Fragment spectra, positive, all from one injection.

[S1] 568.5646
STRONG, 50-100%	60.045 [C2H6NO+]
MEDIUM, 10-50%	568.565 [precursor] 328.320 [C20H42NO2+] 310.310 [C20H40NO+] 284.294 [C18H38NO+]
WEAK, 0-10%	300.289 [C18H38NO2+] 282.279 [C18H36NO+] 95.085 [C7H11+] 81.070 [C6H9+] 69.070 [C5H9+] 67.054 [C5H7+] 57.070 [C4H9+] 56.050 [C3H6N+] 55.054 [C4H7+]
Ion formula probably C36H74NO3+. Retention time: 213 s.

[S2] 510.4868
STRONG, 50-100%	264.268 [C18H34N+] 104.107
MEDIUM, 10-50%	184.073 125.000 86.096 82.065 [C5H8N+] 60.081
WEAK, 0-10%	492.476 [C32H62NO2+ (loss of H2O)] 492.346 282.278 [C18H36NO+] 252.268 [C17H34N+] 236.237 [C16H30N+] 98.984 57.070 [C4H9+]
Cer 18:1;O2/14:0, C32H63NO3, [M+H]+; ceramide by its class-specific fragments. Double-bond positions are not determined. Retention time: 229 s.

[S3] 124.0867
STRONG, 50-100%	124.087 [precursor]
MEDIUM, 10-50%	83.060 [C4H7N2+ (loss of C2H3N)]
WEAK, 0-10%	107.060 [C6H7N2+ (loss of NH3)] 97.076 97.040 96.044 82.065 81.052 81.045 [C4H5N2+ (loss of C2H5N)] 80.049 [C5H6N+ (loss of CH4N2)] 69.045 [C3H5N2+ (loss of C3H5N)] 68.049 56.050 [C3H6N+ (loss of C3H4N2)] 54.034 [C3H4N+ (loss of C3H6N2)]
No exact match. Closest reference: 5-methylcytosine, Cc1cnc(=O)[nH]c1N ([M+H]+ 126.0662), shifted by -1.9793 (+CH2 -O). That gives C6H9N3 ([M+H]+). Treat the relationship as a lead only. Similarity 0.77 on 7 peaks. Retention time: 245 s.

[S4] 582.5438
STRONG, 50-100%	292.299 [C20H38N+]
MEDIUM, 10-50%	564.528 546.522 [C36H68NO2+ (loss of 2 H2O)] 397.367 [C25H49O3+] 282.279 [C18H36NO+] 280.299 [C19H38N+] 264.268 [C18H34N+] 82.065 [C5H8N+] 67.054 [C5H7+] 60.045 [C2H6NO+] 57.070 [C4H9+] 56.050 [C3H6N+]
WEAK, 0-10%	104.107 [C5H14NO+] 81.070 [C6H9+]
Composition C36H72NO4+; not identified further. Retention time: 247 s.

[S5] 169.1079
STRONG, 50-100%	93.057 [C6H7N+•] 92.049 [C6H6N+ (loss of CH7N3O)]
MEDIUM, 10-50%	124.087 [C6H10N3+ (loss of CH3NO)] 98.071 [C4H8N3+ (loss of C3H5NO)] 83.060 [C4H7N2+ (loss of C3H6N2O)] 59.061 [C2H7N2+]
WEAK, 0-10%	153.070 152.071 111.092 [C6H11N2+ (loss of CH2N2O)] 97.076 [C5H9N2+ (loss of C2H4N2O)] 84.044 [C4H6NO+ (loss of C3H7N3)] 81.045 [C4H5N2+ (loss of C3H8N2O)] 70.065 [C4H8N+ (loss of C3H5N3O)] 56.050 [C3H6N+]
Ion formula probably C7H13N4O+. Retention time: 274 s.

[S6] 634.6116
STRONG, 50-100%	264.268 [C18H34N+]
MEDIUM, 10-50%	616.606 265.272 262.253 [C18H32N+] 252.268 [C17H34N+] 250.253 [C17H32N+] 104.107 82.065 [C5H8N+] 67.054 [C5H7+] 56.050 [C3H6N+]
WEAK, 0-10%	184.073 95.085 [C7H11+] 81.070 [C6H9+] 79.054 [C6H7+]
[M+H]+ of Cer 41:2;O2, C41H79NO3 (rule-based lipid annotation). Sum composition; the individual chains are not resolved. Retention time: 300 s.

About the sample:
Species: Mus musculus
MS platform: Q Exactive
Study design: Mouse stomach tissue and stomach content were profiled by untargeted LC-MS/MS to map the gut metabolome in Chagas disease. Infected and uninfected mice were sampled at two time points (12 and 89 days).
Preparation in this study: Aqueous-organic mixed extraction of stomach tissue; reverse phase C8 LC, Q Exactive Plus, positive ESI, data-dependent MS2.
Stomach position: middle
Health: uninfected
Time: 12 days
Material: stomach tissue
Method: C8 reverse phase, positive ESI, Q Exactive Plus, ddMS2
Title: Mice GIMap Stomach Positive
Accession: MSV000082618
